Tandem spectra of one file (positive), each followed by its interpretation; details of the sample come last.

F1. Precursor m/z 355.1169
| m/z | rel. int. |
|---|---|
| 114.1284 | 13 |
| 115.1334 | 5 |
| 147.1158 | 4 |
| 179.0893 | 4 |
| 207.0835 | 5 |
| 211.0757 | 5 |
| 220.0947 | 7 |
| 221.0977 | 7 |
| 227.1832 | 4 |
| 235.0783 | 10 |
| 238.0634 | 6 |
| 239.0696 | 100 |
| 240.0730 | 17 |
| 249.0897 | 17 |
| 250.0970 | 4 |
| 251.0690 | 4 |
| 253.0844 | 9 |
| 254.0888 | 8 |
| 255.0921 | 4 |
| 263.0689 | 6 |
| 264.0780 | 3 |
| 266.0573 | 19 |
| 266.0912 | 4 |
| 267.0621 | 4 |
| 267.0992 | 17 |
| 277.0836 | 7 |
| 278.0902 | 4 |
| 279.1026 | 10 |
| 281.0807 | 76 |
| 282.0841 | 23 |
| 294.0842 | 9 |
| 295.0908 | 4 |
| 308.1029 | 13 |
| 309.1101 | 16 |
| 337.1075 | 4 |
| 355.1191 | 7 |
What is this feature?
C20H19O6+; most likely C20H18O6 as [M+H]+. No structure assigned. Estimated probability 0.95. Elutes at 219 s.
Ranked candidates for C20H18O6 [M+H]+: Viridiol, COC1C(O)c2coc3c2C(C)(c2ccc4c(c2C3=O)CCC4=O)C1O: 0.38 | B-norviridiol lactone, COC1C(O)c2coc(=O)c3c2C(C)(c2ccc4c(c2-3)CCC4=O)C1O: 0.06 | none of these: 0.56
Assigned peaks: 211.0757: C14H11O2+ (loss of C6H8O4) | 221.0977: C16H13O+ (loss of C4H6O5) | 239.0696: C15H11O3+ (loss of C5H8O3) | 266.0573: C16H10O4+• | 279.1026: C18H15O3+ (loss of C2H4O3) | 281.0807: C17H13O4+ (loss of C3H6O2) | 337.1075: C20H17O5+ (loss of H2O) | 355.1191: C20H19O6+ (precursor)

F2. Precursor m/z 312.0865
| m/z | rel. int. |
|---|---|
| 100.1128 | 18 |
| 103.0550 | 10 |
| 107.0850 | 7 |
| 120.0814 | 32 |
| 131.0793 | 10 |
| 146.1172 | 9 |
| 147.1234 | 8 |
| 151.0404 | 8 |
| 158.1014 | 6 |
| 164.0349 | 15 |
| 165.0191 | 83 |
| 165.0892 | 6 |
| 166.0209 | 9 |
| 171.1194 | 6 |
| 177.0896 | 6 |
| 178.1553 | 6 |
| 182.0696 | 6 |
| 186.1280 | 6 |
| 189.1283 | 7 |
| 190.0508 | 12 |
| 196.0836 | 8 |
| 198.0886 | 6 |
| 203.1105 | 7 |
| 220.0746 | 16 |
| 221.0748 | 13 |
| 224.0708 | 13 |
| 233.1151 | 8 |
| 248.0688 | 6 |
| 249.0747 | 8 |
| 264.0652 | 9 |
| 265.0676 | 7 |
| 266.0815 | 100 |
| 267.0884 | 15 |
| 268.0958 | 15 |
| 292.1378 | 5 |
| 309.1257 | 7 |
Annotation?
C17H14NO5+; most likely C17H13NO5 as [M+H]+. No structure assigned. Estimated probability 0.90. Elutes at 226 s.
Assigned peaks: 103.0550: C8H7+ | 164.0349: C8H6NO3+ (loss of C9H8O2) | 165.0191: C8H5O4+ (loss of C9H9NO) | 190.0508: C10H8NO3+ (loss of C7H6O2) | 224.0708: C14H10NO2+ (loss of C3H4O3) | 264.0652: C16H10NO3+ (loss of CH4O2) | 266.0815: C16H12NO3+ (loss of CH2O2) | 267.0884: C16H13NO3+• | 268.0958: C16H14NO3+ (loss of CO2)

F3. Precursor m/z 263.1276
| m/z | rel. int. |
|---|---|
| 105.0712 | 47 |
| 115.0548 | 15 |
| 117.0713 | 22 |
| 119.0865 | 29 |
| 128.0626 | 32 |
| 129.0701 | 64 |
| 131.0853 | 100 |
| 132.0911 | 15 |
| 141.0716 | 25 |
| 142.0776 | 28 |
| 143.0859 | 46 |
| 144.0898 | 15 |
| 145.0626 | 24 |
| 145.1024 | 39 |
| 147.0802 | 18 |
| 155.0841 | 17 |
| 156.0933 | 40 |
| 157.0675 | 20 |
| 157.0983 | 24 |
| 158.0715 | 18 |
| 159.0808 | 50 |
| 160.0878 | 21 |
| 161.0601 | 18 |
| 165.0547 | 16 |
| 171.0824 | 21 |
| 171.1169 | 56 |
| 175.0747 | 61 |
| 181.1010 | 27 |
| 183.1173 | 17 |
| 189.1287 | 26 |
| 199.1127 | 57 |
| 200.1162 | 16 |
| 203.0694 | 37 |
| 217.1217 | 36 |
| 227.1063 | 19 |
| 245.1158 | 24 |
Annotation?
Composition C15H19O4+; not identified further. Estimated probability 1.00. Elutes at 251 s.
Assigned peaks: 115.0548: C9H7+ (loss of C6H12O4) | 119.0865: C9H11+ (loss of C6H8O4) | 128.0626: C10H8+• | 129.0701: C10H9+ (loss of C5H10O4) | 131.0853: C10H11+ (loss of C5H8O4) | 142.0776: C11H10+• | 143.0859: C11H11+ (loss of C4H8O4) | 145.1024: C11H13+ (loss of C4H6O4) | 147.0802: C10H11O+ (loss of C5H8O3) | 156.0933: C12H12+• | 159.0808: C11H11O+ (loss of C4H8O3) | 160.0878: C11H12O+• | 161.0601: C10H9O2+ (loss of C5H10O2) | 165.0547: C9H9O3+ (loss of C6H10O) | 171.1169: C13H15+ (loss of C2H4O4) | 175.0747: C11H11O2+ (loss of C4H8O2) | 181.1010: C14H13+ (loss of CH6O4) | 183.1173: C14H15+ (loss of CH4O4) | 189.1287: C13H17O+ (loss of C2H2O3) | 199.1127: C14H15O+ (loss of CH2O2 + H2O) | 203.0694: C12H11O3+ (loss of C3H8O) | 217.1217: C14H17O2+ (loss of CH2O2) | 227.1063: C15H15O2+ (loss of 2 H2O)

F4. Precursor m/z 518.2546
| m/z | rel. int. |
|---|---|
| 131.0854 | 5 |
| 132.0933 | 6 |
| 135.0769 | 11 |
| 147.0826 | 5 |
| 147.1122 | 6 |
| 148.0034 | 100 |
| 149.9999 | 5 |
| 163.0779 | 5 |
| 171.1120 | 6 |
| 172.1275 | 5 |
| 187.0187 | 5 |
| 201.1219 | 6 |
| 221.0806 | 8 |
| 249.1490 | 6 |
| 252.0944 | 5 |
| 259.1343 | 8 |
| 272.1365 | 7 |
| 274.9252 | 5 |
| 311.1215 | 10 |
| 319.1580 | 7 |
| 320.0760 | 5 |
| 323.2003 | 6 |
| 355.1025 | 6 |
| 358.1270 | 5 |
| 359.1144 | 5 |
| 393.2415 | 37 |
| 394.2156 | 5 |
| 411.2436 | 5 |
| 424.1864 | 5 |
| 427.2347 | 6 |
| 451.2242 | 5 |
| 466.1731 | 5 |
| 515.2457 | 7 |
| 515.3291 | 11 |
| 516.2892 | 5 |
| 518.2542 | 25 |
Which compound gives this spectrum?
Composition C26H41NNaO6S+; not identified further. Estimated probability 0.94. Elutes at 255 s.
Assigned peaks: 131.0854: C10H11+ | 221.0806: C12H13O4+ | 249.1490: C15H21O3+ | 319.1580: C15H27O5S+ (loss of C11H14NNaO) | 358.1270: C17H21NNaO6+ (loss of C9H20S) | 393.2415: C24H34NaO3+ (loss of C2H7NO3S) | 518.2542: C26H41NNaO6S+ (precursor)

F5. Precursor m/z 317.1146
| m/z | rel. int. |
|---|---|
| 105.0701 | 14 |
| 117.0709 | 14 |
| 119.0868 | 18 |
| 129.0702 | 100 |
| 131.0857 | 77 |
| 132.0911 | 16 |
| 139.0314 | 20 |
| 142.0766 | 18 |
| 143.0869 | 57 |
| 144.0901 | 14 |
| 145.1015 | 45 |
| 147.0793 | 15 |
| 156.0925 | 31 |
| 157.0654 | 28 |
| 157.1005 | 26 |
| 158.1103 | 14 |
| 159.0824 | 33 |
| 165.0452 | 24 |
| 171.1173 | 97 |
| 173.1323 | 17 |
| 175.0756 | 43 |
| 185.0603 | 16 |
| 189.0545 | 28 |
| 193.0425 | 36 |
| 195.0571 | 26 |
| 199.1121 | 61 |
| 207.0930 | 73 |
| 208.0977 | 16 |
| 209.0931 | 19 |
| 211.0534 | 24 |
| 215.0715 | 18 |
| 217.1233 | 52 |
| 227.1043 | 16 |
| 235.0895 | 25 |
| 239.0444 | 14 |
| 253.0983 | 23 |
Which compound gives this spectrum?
Level 3: C15H21ClO5 | [M+H]+ | Heptelidic acid chlorohydrin or isomer | CC(C)C1CCC(O)(CCl)C2C(=O)OCC(C(=O)O)=CC12. Elutes at 257 s.
Assigned peaks: 105.0701: C8H9+ | 117.0709: C9H9+ | 129.0702: C10H9+ (loss of C5H13ClO5) | 131.0857: C10H11+ (loss of C5H11ClO5) | 139.0314: C8H8Cl+ (loss of C7H14O5) | 145.1015: C11H13+ (loss of C4H9ClO5) | 157.0654: C11H9O+ (loss of C4H13ClO4) | 157.1005: C12H13+ (loss of C3H9ClO5) | 171.1173: C13H15+ (loss of C2H7ClO5) | 173.1323: C13H17+ (loss of C2H5ClO5) | 195.0571: C11H12ClO+ (loss of C4H10O4) | 199.1121: C14H15O+ (loss of CH7ClO4) | 207.0930: C13H16Cl+ (loss of C2H6O5) | 209.0931: C9H18ClO3+ (loss of C6H4O2) | 211.0534: C11H12ClO2+ (loss of C4H10O3) | 217.1233: C14H17O2+ (loss of CH5ClO3) | 235.0895: C14H16ClO+ (loss of CH6O4) | 253.0983: C14H18ClO2+ (loss of CH2O2 + H2O)

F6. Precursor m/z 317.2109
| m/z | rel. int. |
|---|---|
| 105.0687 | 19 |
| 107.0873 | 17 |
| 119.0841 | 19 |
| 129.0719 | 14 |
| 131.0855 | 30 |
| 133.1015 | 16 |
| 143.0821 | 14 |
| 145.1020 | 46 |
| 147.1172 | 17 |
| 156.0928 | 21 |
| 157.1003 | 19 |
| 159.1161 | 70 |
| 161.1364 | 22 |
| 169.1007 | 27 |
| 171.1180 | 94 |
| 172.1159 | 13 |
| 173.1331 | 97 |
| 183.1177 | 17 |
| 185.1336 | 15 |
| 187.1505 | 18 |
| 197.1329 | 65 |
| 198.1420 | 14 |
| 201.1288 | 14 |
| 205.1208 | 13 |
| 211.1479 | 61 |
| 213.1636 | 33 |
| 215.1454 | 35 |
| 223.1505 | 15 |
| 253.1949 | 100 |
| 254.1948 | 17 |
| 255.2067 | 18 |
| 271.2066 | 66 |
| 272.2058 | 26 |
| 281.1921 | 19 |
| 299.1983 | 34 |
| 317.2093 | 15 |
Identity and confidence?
Composition C20H29O3+; not identified further. Estimated probability 1.00. Elutes at 270 s.
Assigned peaks: 131.0855: C10H11+ (loss of C10H18O3) | 133.1015: C10H13+ (loss of C10H16O3) | 145.1020: C11H13+ (loss of C9H16O3) | 147.1172: C11H15+ (loss of C9H14O3) | 156.0928: C12H12+• | 159.1161: C12H15+ (loss of C8H14O3) | 169.1007: C13H13+ (loss of C7H16O3) | 171.1180: C13H15+ (loss of C7H14O3) | 173.1331: C13H17+ (loss of C7H12O3) | 183.1177: C14H15+ (loss of C6H14O3) | 185.1336: C14H17+ (loss of C6H12O3) | 197.1329: C15H17+ (loss of C5H12O3) | 201.1288: C14H17O+ (loss of C6H12O2) | 211.1479: C16H19+ (loss of C4H10O3) | 213.1636: C16H21+ (loss of C4H8O3) | 253.1949: C19H25+ (loss of CH2O2 + H2O) | 271.2066: C19H27O+ (loss of CH2O2) | 281.1921: C20H25O+ (loss of 2 H2O) | 317.2093: C20H29O3+ (precursor)

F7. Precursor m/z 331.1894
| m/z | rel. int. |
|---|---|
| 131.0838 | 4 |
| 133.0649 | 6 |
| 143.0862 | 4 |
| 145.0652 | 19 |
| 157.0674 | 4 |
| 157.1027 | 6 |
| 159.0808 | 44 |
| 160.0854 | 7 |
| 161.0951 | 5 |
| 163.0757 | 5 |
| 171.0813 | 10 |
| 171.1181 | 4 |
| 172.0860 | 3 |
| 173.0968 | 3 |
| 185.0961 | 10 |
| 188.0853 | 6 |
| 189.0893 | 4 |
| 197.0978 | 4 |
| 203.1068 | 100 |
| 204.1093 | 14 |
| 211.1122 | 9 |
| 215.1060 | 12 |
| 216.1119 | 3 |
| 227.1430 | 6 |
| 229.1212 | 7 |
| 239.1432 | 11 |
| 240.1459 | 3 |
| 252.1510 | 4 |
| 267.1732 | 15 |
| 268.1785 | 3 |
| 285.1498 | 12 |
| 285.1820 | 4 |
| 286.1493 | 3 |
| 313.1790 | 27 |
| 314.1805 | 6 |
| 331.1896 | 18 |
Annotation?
Composition C20H27O4+; not identified further. Estimated probability 1.00. Elutes at 272 s.
Assigned peaks: 133.0649: C9H9O+ (loss of C11H18O3) | 145.0652: C10H9O+ (loss of C10H18O3) | 159.0808: C11H11O+ (loss of C9H16O3) | 163.0757: C10H11O2+ (loss of C10H16O2) | 171.0813: C12H11O+ (loss of C8H16O3) | 185.0961: C13H13O+ (loss of C7H14O3) | 203.1068: C13H15O2+ (loss of C7H12O2) | 211.1122: C15H15O+ (loss of C5H12O3) | 215.1060: C14H15O2+ (loss of C6H12O2) | 227.1430: C16H19O+ (loss of C4H8O3) | 239.1432: C17H19O+ (loss of C3H8O3) | 267.1732: C19H23O+ (loss of CH2O2 + H2O) | 285.1498: C18H21O3+ (loss of C2H6O) | 313.1790: C20H25O3+ (loss of H2O) | 331.1896: C20H27O4+ (precursor)

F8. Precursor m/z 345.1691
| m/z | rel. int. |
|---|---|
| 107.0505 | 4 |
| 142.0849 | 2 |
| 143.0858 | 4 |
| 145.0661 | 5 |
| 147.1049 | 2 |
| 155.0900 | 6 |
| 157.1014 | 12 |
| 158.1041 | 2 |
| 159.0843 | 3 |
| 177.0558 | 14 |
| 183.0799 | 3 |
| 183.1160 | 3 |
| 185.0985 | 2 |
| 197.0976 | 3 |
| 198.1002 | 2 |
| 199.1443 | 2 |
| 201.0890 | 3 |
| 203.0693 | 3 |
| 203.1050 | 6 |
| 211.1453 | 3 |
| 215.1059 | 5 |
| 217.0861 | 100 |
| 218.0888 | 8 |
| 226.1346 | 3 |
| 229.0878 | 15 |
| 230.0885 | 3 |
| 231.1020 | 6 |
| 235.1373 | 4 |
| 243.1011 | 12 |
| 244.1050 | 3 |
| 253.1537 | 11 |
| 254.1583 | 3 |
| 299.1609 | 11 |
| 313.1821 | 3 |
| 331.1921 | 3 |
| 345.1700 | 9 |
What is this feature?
C20H25O5+; most likely C20H24O5 as [M+H]+. No structure assigned. Estimated probability 0.94. Elutes at 273 s.
Ranked candidates for C20H24O5 [M+H]+: CC(C(=O)O)c1ccc2c(c1)C(=O)CC1C(C)(C(=O)O)CCCC21C (in silico): 0.19 | CC1(C(=O)O)CCCC2(C)C3=C(CCC12)C(=O)C1=C(CC3)C(=O)OC1: 0.05 | none of these: 0.76
Assigned peaks: 143.0858: C11H11+ | 157.1014: C12H13+ (loss of C8H12O5) | 177.0558: C10H9O3+ (loss of C10H16O2) | 215.1059: C14H15O2+ (loss of C6H10O3) | 217.0861: C13H13O3+ (loss of C7H12O2) | 231.1020: C14H15O3+ (loss of C6H10O2) | 243.1011: C15H15O3+ (loss of C5H10O2) | 345.1700: C20H25O5+ (precursor)

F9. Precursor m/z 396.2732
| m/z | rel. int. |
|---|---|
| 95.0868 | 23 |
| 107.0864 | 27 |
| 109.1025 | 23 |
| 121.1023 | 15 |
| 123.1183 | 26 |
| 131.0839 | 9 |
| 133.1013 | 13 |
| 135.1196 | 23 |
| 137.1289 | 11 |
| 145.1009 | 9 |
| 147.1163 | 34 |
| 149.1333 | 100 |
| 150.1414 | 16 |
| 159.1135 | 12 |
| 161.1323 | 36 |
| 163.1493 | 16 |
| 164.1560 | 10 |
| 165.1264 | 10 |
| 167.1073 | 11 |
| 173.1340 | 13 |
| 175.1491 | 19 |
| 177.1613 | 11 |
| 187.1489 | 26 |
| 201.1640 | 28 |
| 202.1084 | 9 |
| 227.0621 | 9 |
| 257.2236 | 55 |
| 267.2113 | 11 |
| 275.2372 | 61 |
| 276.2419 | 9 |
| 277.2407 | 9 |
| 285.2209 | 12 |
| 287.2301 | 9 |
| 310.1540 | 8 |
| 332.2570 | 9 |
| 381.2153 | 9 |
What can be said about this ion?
Composition C22H38NO5+; not identified further. Estimated probability 0.97. Elutes at 304 s.
Assigned peaks: 107.0864: C8H11+ | 121.1023: C9H13+ | 133.1013: C10H13+ | 145.1009: C11H13+ | 147.1163: C11H15+ | 149.1333: C11H17+ | 161.1323: C12H17+ | 163.1493: C12H19+ | 167.1073: C10H15O2+ | 175.1491: C13H19+ | 187.1489: C14H19+ | 201.1640: C15H21+ (loss of C7H17NO5) | 202.1084: C9H16NO4+ (loss of C13H22O) | 267.2113: C20H27+ (loss of C2H11NO5) | 275.2372: C19H31O+ (loss of C3H7NO4) | 285.2209: C20H29O+ (loss of C2H9NO4)

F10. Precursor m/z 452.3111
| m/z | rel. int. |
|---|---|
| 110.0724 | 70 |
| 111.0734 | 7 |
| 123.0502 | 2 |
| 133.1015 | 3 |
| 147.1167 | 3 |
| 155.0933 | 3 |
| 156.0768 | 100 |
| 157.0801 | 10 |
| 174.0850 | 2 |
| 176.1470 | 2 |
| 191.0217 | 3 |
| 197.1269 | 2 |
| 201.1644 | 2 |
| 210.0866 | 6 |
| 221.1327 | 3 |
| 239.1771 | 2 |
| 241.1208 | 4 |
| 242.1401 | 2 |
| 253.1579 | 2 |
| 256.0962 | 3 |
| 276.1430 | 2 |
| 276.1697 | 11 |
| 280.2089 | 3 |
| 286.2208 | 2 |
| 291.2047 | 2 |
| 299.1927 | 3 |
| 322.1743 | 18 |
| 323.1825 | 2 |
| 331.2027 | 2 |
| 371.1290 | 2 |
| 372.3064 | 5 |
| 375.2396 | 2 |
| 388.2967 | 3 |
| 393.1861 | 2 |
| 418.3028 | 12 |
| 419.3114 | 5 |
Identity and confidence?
C24H42N3O5+; most likely C24H41N3O5 as [M+H]+. No structure assigned. Estimated probability 0.93. Elutes at 306 s.
Ranked candidates for C24H41N3O5 [M+H]+: CCCCCCCCOC(=O)CCCCCCCCC(=O)NC(Cc1cnc[nH]1)C(=O)O (in silico): 0.15 | O=C(O)CCCCCCCCCCCCCCCCC(=O)NC(Cc1cnc[nH]1)C(=O)O (in silico): 0.04 | none of these: 0.81
Assigned peaks: 156.0768: C6H10N3O2+ | 210.0866: C9H12N3O3+ | 276.1697: C15H22N3O2+ (loss of C9H20O3)

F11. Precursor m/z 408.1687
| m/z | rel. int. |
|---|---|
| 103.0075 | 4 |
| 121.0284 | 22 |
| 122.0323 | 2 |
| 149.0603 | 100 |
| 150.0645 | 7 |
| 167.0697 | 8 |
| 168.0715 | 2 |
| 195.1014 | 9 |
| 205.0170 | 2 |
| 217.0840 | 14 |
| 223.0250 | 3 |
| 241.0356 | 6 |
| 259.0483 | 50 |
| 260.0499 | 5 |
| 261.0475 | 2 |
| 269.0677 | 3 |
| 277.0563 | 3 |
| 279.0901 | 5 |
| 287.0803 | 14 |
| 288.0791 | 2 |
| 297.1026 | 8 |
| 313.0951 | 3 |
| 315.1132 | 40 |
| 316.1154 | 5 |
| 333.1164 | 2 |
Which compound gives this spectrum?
Unknown. Elutes at 322 s.

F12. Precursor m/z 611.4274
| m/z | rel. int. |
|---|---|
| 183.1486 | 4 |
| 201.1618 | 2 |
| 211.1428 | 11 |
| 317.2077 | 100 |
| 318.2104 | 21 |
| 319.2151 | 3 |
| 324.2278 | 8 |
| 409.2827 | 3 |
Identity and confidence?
Composition C36H60NaO6+; not identified further. Another ion of the same compound would help confirm this. Estimated probability 0.97. Elutes at 373 s.
Assigned peaks: 317.2077: C18H30NaO3+

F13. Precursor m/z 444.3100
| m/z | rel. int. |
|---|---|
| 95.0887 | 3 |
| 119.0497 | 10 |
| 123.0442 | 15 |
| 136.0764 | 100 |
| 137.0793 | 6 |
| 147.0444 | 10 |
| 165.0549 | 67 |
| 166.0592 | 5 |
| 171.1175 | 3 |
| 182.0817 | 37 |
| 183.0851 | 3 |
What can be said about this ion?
C27H41NO4, seen as [M+H]+: FA 18:2 amide of tyrosine. Elutes at 404 s.
Assigned peaks: 119.0497: C8H7O+ | 123.0442: C7H7O2+ | 136.0764: C8H10NO+ | 147.0444: C9H7O2+ | 165.0549: C9H9O3+ | 182.0817: C9H12NO3+

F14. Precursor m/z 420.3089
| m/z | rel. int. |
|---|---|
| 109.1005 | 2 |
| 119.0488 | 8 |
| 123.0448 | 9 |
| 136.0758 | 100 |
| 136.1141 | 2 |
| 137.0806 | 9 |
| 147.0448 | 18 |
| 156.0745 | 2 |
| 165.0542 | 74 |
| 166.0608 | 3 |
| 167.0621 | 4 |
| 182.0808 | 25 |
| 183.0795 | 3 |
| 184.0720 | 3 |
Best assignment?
[M+H]+ of Tyr-C16:0 (C25H41NO4); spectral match. CCCCCCCCCCCCCCCC(=O)NC(Cc1ccc(O)cc1)C(=O)O Chain isomers are possible. Elutes at 417 s.
Assigned peaks: 109.1005: C8H13+ | 119.0488: C8H7O+ | 123.0448: C7H7O2+ | 136.0758: C8H10NO+ | 147.0448: C9H7O2+ | 165.0542: C9H9O3+ | 182.0808: C9H12NO3+

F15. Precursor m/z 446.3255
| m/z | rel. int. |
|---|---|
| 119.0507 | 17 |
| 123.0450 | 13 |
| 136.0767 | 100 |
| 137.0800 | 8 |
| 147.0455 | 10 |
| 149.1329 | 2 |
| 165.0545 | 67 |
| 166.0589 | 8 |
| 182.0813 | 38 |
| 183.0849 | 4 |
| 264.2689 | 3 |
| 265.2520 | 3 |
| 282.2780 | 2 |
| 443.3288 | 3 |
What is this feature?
Composition C27H44NO4+; not identified further. Likely class: Carboxylic acids and derivatives. Estimated probability 1.00. Elutes at 426 s.
Assigned peaks: 123.0450: C7H7O2+ | 136.0767: C8H10NO+ | 165.0545: C9H9O3+ | 182.0813: C9H12NO3+

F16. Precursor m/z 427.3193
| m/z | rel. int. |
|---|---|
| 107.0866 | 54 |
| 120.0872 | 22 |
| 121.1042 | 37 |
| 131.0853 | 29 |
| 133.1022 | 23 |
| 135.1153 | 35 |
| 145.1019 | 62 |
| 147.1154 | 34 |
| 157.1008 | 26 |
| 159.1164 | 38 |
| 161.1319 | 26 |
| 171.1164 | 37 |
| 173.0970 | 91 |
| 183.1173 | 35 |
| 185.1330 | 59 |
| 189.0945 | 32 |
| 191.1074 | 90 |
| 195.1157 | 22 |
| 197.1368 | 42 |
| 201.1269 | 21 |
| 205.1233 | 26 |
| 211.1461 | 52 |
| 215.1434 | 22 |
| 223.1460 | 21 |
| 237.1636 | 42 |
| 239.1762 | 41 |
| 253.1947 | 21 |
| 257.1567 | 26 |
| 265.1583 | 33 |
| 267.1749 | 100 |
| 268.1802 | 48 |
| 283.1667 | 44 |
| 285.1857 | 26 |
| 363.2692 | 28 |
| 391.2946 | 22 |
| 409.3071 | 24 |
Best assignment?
Composition C28H43O3+; not identified further. Likely class: Steroids and steroid derivatives. Estimated probability 0.99. Elutes at 426 s.
Assigned peaks: 107.0866: C8H11+ | 131.0853: C10H11+ | 133.1022: C10H13+ | 145.1019: C11H13+ | 157.1008: C12H13+ | 159.1164: C12H15+ | 161.1319: C12H17+ | 171.1164: C13H15+ | 173.0970: C12H13O+ | 183.1173: C14H15+ | 185.1330: C14H17+ | 191.1074: C12H15O2+ | 201.1269: C14H17O+ | 205.1233: C13H17O2+ | 215.1434: C15H19O+ | 237.1636: C18H21+ (loss of C10H22O3) | 253.1947: C19H25+ (loss of C9H18O3) | 267.1749: C19H23O+ (loss of C9H20O2) | 285.1857: C19H25O2+ (loss of C9H18O) | 363.2692: C26H35O+ (loss of C2H8O2)

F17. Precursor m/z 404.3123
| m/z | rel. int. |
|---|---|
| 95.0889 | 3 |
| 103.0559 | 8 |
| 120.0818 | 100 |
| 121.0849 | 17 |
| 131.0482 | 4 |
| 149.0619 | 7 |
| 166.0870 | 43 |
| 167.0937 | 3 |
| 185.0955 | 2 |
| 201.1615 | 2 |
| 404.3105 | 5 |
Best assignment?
[M+H]+, C25H41NO3, CCCCCCCCCCCCCCCC(=O)NC(Cc1ccccc1)C(=O)O, Phe-C16:0 [level 2] Could also be FA 16:0 amide of phenylalanine. Elutes at 456 s.
Assigned peaks: 120.0818: C8H10N+ | 166.0870: C9H12NO2+

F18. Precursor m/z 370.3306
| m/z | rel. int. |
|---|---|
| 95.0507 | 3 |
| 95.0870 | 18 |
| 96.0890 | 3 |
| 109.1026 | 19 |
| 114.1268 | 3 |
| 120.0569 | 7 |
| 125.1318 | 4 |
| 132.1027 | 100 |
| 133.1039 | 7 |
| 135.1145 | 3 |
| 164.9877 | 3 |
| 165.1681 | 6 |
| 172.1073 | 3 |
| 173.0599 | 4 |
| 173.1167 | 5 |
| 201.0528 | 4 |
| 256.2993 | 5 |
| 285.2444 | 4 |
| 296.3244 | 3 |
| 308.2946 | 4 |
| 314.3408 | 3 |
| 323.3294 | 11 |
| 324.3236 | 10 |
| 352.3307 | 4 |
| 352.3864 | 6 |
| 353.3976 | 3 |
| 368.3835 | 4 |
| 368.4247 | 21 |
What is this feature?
Composition C22H44NO3+; not identified further. Estimated probability 1.00. Elutes at 458 s.
Assigned peaks: 132.1027: C6H14NO2+ | 173.1167: C9H17O3+ (loss of C13H27N) | 256.2993: C17H38N+ (loss of C5H6O3)

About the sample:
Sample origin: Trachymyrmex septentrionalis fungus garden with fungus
Instrument: maXis
Sample: strain: JKS1884; material: fungus garden; method: C18 reverse phase, ESI positive, maXis Q-TOF; extract: dichloromethane-methanol 2:1
Project: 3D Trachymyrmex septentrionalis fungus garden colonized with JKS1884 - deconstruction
